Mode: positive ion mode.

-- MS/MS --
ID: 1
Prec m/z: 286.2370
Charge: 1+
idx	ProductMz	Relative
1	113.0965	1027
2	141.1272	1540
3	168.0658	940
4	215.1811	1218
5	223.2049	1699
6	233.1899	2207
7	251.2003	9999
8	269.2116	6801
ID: Ion C16H32NO3+, likely [M+NH4]+ of C16H28O3; structure open. Elutes at 22.2 min. CE 25.
Peak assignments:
113.0965: C7H13O+
141.1272: C9H17O+
233.1899: C16H25O+ loss of 2 H2O + NH3
251.2003: C16H27O2+ loss of H2O + NH3
269.2116: C16H29O3+ loss of NH3

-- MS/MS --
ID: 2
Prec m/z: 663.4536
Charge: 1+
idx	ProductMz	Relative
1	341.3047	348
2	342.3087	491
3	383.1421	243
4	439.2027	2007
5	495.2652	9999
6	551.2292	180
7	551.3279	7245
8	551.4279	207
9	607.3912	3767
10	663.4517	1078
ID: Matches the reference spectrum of Tris(2,4-di-tert-butylphenyl)phosphate. Formula C42H63O4P, ion [M+H]+, structure CC(C)(C)c1ccc(OP(=O)(Oc2ccc(C(C)(C)C)cc2C(C)(C)C)Oc2ccc(C(C)(C)C)cc2C(C)(C)C)c(C(C)(C)C)c1. (Organic acids and derivatives / Organic phosphoric acids and derivatives). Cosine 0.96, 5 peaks. Elutes at 22.2 min. CE 25.
Peak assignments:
383.1421: C22H24O4P+
439.2027: C26H32O4P+
495.2652: C30H40O4P+
551.3279: C34H48O4P+
607.3912: C38H56O4P+ loss of C4H8
663.4517: precursor

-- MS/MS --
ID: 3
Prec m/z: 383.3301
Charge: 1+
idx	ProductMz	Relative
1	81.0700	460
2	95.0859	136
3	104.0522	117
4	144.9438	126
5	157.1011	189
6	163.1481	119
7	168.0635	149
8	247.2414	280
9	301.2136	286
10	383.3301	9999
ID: The ion is C27H43O+. Class: Steroids and steroid derivatives. Elutes at 22.2 min. CE 25.
Possible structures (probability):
3,5-cholestadien-7-one, CC(C)CCCC(C)C1CCC2C3C(=O)C=C4C=CCCC4(C)C3CCC12C as [M+H]+, p=0.25
CC(C)CCCC(C)C1CCC2C3C(C=O)=C4C=CCCC4(C)C3CCC12C as [M+H]+, p=0.11
CC(C)CCCC(C)C1CCC2C3=CC=C4CC(=O)CCC4(C)C3CCC21C as [M+H]+, p=0.11
7-Oxocholesterol, CC(C)CCCC(C)C1CCC2C3C(=O)C=C4CC(O)CCC4(C)C3CCC12C as [M+H-H2O]+, p=0.03
not listed, p=0.50
Peak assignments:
81.0700: C6H9+
95.0859: C7H11+
157.1011: C12H13+
163.1481: C12H19+
247.2414: C18H31+
383.3301: precursor

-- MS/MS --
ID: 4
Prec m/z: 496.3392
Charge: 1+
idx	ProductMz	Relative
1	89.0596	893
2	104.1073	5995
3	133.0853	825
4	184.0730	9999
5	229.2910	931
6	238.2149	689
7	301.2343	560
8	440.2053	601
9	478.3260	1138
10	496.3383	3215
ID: Fragments are those of a lysophosphatidylcholine. Mass fits LPC 16:0, C24H50NO7P, as [M+H]+. Elutes at 22.2 min. CE 25.
Peak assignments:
104.1073: C5H14NO+
184.0730: C5H15NO4P+
496.3383: precursor

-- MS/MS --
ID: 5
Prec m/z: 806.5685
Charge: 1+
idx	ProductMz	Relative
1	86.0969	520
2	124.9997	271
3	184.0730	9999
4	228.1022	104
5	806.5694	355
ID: Lipid PC 38:6 (C46H80NO8P, [M+H]+); chains and positions are not fixed. Elutes at 22.2 min. CE 25.
Peak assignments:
86.0969: C5H12N+
184.0730: C5H15NO4P+
806.5694: precursor

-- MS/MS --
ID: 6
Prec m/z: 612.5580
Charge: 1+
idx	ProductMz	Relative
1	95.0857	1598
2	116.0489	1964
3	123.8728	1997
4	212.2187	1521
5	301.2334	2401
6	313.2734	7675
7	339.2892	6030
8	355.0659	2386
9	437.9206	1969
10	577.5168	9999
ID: DG 16:0_18:1, C37H70O5, [M+NH4]+; diacylglycerol by its class-specific fragments. Elutes at 22.2 min. CE 25.
Peak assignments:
95.0857: C7H11+
116.0489: C8H6N+
313.2734: C19H37O3+
339.2892: C21H39O3+

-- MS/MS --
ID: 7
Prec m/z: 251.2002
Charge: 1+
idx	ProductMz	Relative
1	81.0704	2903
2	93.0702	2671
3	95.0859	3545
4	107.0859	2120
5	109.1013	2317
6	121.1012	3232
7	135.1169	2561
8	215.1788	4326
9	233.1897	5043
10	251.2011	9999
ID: The ion is C16H27O2+. Elutes at 22.2 min. CE 25.
Peak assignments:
81.0704: C6H9+
93.0702: C7H9+
95.0859: C7H11+
107.0859: C8H11+
109.1013: C8H13+
121.1012: C9H13+
135.1169: C10H15+
233.1897: C16H25O+ loss of H2O
251.2011: precursor

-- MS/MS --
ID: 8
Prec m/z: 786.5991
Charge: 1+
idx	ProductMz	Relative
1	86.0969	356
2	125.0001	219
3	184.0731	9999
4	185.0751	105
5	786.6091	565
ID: The ion is C44H85NO8P+. Class: Glycerophospholipids. Elutes at 22.2 min. CE 25.
Peak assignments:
184.0731: C5H15NO4P+
786.6091: precursor

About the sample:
Species: Mus musculus
Acquired on: Thermo Q Exactive Plus Orbitrap
Sample metadata: material: liver; method: positive mode, reversed phase C18; treatment: 24 h fasting, no NAC; genotype: wild type; chromatography: Reversed phase; ACQUITY UPLC CSH C18 (100 x 2.1mm,1.7um)
Project: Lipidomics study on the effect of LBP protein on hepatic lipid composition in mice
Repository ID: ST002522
